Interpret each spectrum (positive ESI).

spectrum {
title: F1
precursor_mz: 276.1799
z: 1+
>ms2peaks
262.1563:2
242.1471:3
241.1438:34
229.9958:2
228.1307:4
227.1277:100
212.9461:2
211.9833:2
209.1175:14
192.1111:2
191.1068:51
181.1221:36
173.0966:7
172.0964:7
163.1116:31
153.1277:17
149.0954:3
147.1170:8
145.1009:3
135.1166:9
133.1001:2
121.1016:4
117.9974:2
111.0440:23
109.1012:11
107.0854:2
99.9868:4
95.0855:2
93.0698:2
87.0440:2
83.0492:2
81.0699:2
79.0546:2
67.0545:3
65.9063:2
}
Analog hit: 4-Oxododecanedioic acid | O=C(O)CCCCCCCC(=O)CCC(=O)O | [M+NH4]+ | delta +14.0157 | +CH2. Ion C13H26NO5+, neutral C13H22O5. The formula is firmer than the structure. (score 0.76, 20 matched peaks). RT = 4.3 min.
Peaks: 79.0546 C6H7+; 83.0492 C5H7O+; 93.0698 C7H9+; 95.0855 C7H11+; 107.0854 C8H11+; 109.1012 C8H13+; 111.0440 C6H7O2+; 121.1016 C9H13+; 135.1166 C10H15+; 145.1009 C11H13+; 147.1170 C11H15+; 149.0954 C10H13O+; 153.1277 C10H17O+; 163.1116 C11H15O+; 173.0966 C12H13O+; 181.1221 C11H17O2+ loss of C2H9NO3; 191.1068 C12H15O2+ loss of CH11NO3; 209.1175 C12H17O3+ loss of CH9NO2; 227.1277 C12H19O4+ loss of CH7NO; 241.1438 C13H21O4+ loss of H2O + NH3

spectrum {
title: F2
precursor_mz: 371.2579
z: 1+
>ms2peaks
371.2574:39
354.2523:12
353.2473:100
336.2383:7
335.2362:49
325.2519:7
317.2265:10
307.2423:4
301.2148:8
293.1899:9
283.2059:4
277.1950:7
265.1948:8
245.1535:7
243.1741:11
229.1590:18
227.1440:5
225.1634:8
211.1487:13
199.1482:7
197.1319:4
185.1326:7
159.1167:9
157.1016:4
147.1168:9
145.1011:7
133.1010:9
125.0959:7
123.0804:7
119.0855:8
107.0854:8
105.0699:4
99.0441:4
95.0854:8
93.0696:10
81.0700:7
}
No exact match. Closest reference: Dehydrocholic acid, CC(CCC(=O)O)C1CCC2C3C(=O)CC4CC(=O)CCC4(C)C3CC(=O)C12C ([M+H-H2O]+ 385.2373), shifted by -13.9793 (+H2 -O). That gives C24H35O3+. Treat the relationship as a lead only. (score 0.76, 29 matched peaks). RT = 4.6 min.
Peaks: 93.0696 C7H9+; 95.0854 C7H11+; 99.0441 C5H7O2+; 105.0699 C8H9+; 107.0854 C8H11+; 119.0855 C9H11+; 145.1011 C11H13+; 147.1168 C11H15+; 157.1016 C12H13+; 159.1167 C12H15+; 185.1326 C14H17+; 197.1319 C15H17+; 199.1482 C15H19+; 211.1487 C16H19+; 225.1634 C17H21+; 227.1440 C16H19O+; 229.1590 C16H21O+; 243.1741 C17H23O+; 245.1535 C16H21O2+; 277.1950 C21H25+ loss of C3H10O3; 283.2059 C20H27O+ loss of C4H8O2; 307.2423 C23H31+ loss of CH2O2 + H2O; 317.2265 C24H29+ loss of 3 H2O; 325.2519 C23H33O+ loss of CH2O2; 335.2362 C24H31O+ loss of 2 H2O; 353.2473 C24H33O2+ loss of H2O; 371.2574 C24H35O3+ (precursor)

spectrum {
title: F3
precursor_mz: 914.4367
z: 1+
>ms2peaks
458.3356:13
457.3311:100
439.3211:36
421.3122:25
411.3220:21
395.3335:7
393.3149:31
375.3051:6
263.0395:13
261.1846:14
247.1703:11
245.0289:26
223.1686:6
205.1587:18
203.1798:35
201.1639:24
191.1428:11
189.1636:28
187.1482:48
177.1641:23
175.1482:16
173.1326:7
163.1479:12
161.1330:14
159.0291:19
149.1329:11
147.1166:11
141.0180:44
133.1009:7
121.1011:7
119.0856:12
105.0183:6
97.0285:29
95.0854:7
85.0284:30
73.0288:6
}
Likely formula C44H64O19 ([M+NH4]+, ion C44H68NO19+). RT = 4.9 min.
Peaks: 73.0288 C3H5O2+; 85.0284 C4H5O2+; 95.0854 C7H11+; 97.0285 C5H5O2+; 105.0183 C3H5O4+; 119.0856 C9H11+; 121.1011 C9H13+; 133.1009 C10H13+; 141.0180 C6H5O4+; 147.1166 C11H15+; 149.1329 C11H17+; 159.0291 C6H7O5+; 161.1330 C12H17+; 163.1479 C12H19+; 173.1326 C13H17+; 175.1482 C13H19+; 177.1641 C13H21+; 187.1482 C14H19+; 189.1636 C14H21+; 191.1428 C13H19O+; 201.1639 C15H21+; 203.1798 C15H23+; 205.1587 C14H21O+; 223.1686 C14H23O2+; 245.0289 C9H9O8+; 247.1703 C16H23O2+; 261.1846 C17H25O2+; 263.0395 C9H11O9+; 375.3051 C28H39+; 393.3149 C28H41O+; 439.3211 C29H43O3+; 457.3311 C29H45O4+

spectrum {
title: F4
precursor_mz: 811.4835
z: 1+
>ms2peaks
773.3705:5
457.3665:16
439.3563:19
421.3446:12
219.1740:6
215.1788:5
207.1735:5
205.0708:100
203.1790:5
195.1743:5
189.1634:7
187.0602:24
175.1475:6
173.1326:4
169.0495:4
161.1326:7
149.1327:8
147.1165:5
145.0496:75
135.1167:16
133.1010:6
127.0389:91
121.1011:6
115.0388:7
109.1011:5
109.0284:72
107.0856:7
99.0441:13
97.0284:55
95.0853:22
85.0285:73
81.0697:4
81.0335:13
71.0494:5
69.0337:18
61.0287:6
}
Likely formula C43H70O14 ([M+H]+, ion C43H71O14+). Likely class: Prenol lipids. RT = 5.2 min.
Peaks: 61.0287 C2H5O2+; 69.0337 C4H5O+; 71.0494 C4H7O+; 81.0335 C5H5O+; 81.0697 C6H9+; 85.0285 C4H5O2+; 95.0853 C7H11+; 97.0284 C5H5O2+; 99.0441 C5H7O2+; 107.0856 C8H11+; 109.0284 C6H5O2+; 109.1011 C8H13+; 115.0388 C5H7O3+; 121.1011 C9H13+; 127.0389 C6H7O3+; 133.1010 C10H13+; 135.1167 C10H15+; 145.0496 C6H9O4+; 147.1165 C11H15+; 149.1327 C11H17+; 161.1326 C12H17+; 169.0495 C8H9O4+; 173.1326 C13H17+; 175.1475 C13H19+; 187.0602 C8H11O5+; 189.1634 C14H21+; 195.1743 C13H23O+; 203.1790 C15H23+; 205.0708 C8H13O6+; 207.1735 C14H23O+; 215.1788 C16H23+; 219.1740 C15H23O+; 421.3446 C30H45O+; 439.3563 C30H47O2+; 457.3665 C30H49O3+

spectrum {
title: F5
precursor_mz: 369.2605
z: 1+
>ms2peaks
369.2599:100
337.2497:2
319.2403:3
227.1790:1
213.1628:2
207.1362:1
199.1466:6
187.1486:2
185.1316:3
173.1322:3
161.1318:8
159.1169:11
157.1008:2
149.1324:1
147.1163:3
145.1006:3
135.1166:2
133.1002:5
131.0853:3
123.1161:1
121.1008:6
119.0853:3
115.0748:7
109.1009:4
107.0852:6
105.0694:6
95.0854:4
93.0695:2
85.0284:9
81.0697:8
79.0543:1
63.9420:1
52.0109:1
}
Likely formula C19H38O5 ([M+Na]+, ion C19H38NaO5+). Likely class: Fatty Acyls. This ion alone may not settle the call. RT = 5.3 min.
Peaks: 79.0543 C6H7+; 81.0697 C6H9+; 85.0284 C4H5O2+; 93.0695 C7H9+; 95.0854 C7H11+; 105.0694 C8H9+; 107.0852 C8H11+; 109.1009 C8H13+; 115.0748 C6H11O2+; 119.0853 C9H11+; 121.1008 C9H13+; 123.1161 C9H15+; 131.0853 C10H11+; 133.1002 C10H13+; 135.1166 C10H15+; 145.1006 C11H13+; 147.1163 C11H15+; 149.1324 C11H17+; 157.1008 C12H13+; 159.1169 C12H15+; 161.1318 C12H17+; 173.1322 C13H17+; 185.1316 C14H17+; 187.1486 C14H19+; 207.1362 C11H20NaO2+; 213.1628 C16H21+; 227.1790 C17H23+; 369.2599 C19H38NaO5+ (precursor)

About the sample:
Species: Mus musculus
Acquired on: Q Exactive
Study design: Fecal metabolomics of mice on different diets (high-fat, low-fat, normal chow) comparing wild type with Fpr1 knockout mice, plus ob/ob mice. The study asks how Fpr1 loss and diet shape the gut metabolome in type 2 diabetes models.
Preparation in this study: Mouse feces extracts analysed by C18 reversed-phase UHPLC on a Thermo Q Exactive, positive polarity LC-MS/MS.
Medium: normal chow diet
Genotype: ob/ob leptin-deficient
Material: feces
Project: SEED - Fpr1
